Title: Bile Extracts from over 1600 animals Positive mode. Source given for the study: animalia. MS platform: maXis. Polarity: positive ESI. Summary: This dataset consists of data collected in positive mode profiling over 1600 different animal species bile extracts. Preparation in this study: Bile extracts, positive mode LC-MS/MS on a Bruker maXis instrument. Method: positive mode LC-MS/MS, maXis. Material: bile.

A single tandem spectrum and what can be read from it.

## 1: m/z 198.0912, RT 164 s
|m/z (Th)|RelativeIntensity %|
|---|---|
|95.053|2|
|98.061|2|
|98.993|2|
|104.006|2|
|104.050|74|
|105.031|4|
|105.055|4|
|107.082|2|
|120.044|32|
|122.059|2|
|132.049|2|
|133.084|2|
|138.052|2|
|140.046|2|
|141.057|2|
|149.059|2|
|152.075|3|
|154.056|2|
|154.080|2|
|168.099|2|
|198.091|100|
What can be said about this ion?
Ion C13H12NO+, likely [M+H]+ of C13H11NO; structure open.
